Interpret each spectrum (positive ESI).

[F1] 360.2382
strong (>30%): 102.091 [C5H12NO+] 146.118 [C7H16NO2+] 360.238 [C18H34NO6+ (precursor)]
medium (5-30%): 63.918 84.081 [C5H10N+] 106.086 [C4H12NO2+] 123.117 [C9H15+] 159.065 [C7H11O4+] 328.816 357.968
weak (<5%): 57.033 [C3H5O+]
Call: Likely formula C18H33NO6 ([M+H]+, ion C18H34NO6+). (p = 0.96). RT 147 s.
Possible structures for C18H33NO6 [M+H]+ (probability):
- COC(=O)CCC(=O)OC1CC(C)(C)N(OCC(C)(C)O)C(C)(C)C1: 0.04
- CC(C)(O)CON1C(C)(C)CC(OC(=O)CCCC(=O)O)CC1(C)C: 0.03
- CC1(C)CC(O)CC(C)(C)N1CCOCCOC(=O)CCCC(=O)O (in silico): 0.03
- something else: 0.90

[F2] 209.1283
strong (>30%): 84.960 163.123 [C10H15N2+ loss of CH2O2] 191.118 [C11H15N2O+ loss of H2O] 209.130 [C11H17N2O2+ (precursor)]
medium (5-30%): 93.070 [C7H9+] 101.952 102.970 123.092 [C7H11N2+ loss of C4H6O2] 126.011 143.997 149.060 [C9H9O2+ loss of C2H8N2] 163.086 [C9H11N2O+ loss of C2H6O]
Call: The ion is C11H17N2O2+. (p = 0.99). RT 170 s.

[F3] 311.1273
strong (>30%): 133.065 [C9H9O+] 191.070 [C11H11O3+]
medium (5-30%): 95.116 192.074 209.081 [C11H13O4+]
Call: The ion is C19H19O4+. (p = 0.99). RT 180 s.

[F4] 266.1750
strong (>30%): 234.148 [C14H20NO2+ loss of CH4O] 266.175 [C15H24NO3+ (precursor)]
weak (<5%): 64.052 116.987 121.164 144.047 157.133 235.154 253.111
Call: The ion is C15H24NO3+. (p = 0.92). RT 203 s.

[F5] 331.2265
strong (>30%): 271.206 [C19H27O+ loss of C2H4O2] 331.228 [C21H31O3+ (precursor)]
medium (5-30%): 72.894 81.034 [C5H5O+] 150.817 161.096 [C11H13O+] 167.860 253.195 [C19H25+ loss of C2H6O3] 313.216 [C21H29O2+ loss of H2O] 314.222
Call: The ion is C21H31O3+. (p = 1.00). RT 213 s.

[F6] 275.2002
strong (>30%): 275.200 [C18H27O2+ (precursor)]
medium (5-30%): 81.070 [C6H9+] 91.054 [C7H7+] 93.070 [C7H9+] 95.085 [C7H11+] 105.070 [C8H9+] 107.085 [C8H11+] 119.085 [C9H11+] 131.086 [C10H11+] 133.101 [C10H13+] 145.101 [C11H13+] 147.116 [C11H15+] 207.176 210.950
Call: The ion is C18H27O2+. (p = 1.00). RT 256 s.

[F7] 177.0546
strong (>30%): 102.055 149.023 [C8H5O3+ loss of C2H4]
medium (5-30%): 56.050 58.065 107.085 119.049 [C8H7O+ loss of C2H2O2] 121.101 134.823 135.044 [C8H7O2+ loss of C2H2O] 153.937
Call: The ion is C10H9O3+. (p = 0.99). RT 299 s.
Possible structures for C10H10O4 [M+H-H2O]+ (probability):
- Monoethyl phthalate, CCOC(=O)c1ccccc1C(=O)O: 0.26
- something else: 0.74

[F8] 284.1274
strong (>30%): 135.044 [C8H7O2+] 201.054 [C12H9O3+ loss of C5H9N] 284.127 [C17H18NO3+ (precursor)]
medium (5-30%): 143.049 [C10H7O+] 173.060 [C11H9O2+]
weak (<5%): 110.060 [C6H8NO+] 122.149 127.983 136.046 149.083 171.044 [C11H7O2+] 202.058 228.162
Call: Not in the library, but it fragments like Piperyline (O=C(C=CC=Cc1ccc2c(c1)OCO2)N1CCCC1) offset by +12.0000 = +C. Formula C17H17NO3, [M+H]+. The formula is firmer than the structure. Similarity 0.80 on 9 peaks. RT 336 s.

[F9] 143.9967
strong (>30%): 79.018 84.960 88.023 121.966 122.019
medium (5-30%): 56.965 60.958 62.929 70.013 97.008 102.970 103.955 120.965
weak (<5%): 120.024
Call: Unknown. RT 359 s.

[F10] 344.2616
strong (>30%): 95.085 [C7H11+] 240.268 [C16H34N+] 344.262 [C19H38NO2S+ (precursor)]
medium (5-30%): 67.055 [C5H7+] 69.070 [C5H9+] 76.022 [C2H6NS+] 81.070 [C6H9+] 83.085 [C6H11+] 87.026 [C4H7S+] 97.101 [C7H13+] 101.042 [C5H9S+] 109.101 [C8H13+] 255.214 [C16H31S+ loss of C3H7NO2] 298.256 [C18H36NS+ loss of CH2O2]
Call: Likely formula C19H37NO2S ([M+H]+, ion C19H38NO2S+). Likely class: Carboxylic acids and derivatives. (p = 0.93). RT 422 s.
Possible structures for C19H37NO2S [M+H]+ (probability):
- CCCCCCCCCCCCCCCC1NC(C(=O)O)CS1 (in silico): 0.21
- something else: 0.79

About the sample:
Organism: Homo sapiens
Mass spectrometer: Q Exactive
Method: C18 positive mode Q Exactive
Sampling clock time: 23:15
Material: blood plasma
Extract: methanol-water (4:1)
Time: Visit1
Clinical group: sleep deprivation
Project: ONR Primary - Human-Plasma
Repository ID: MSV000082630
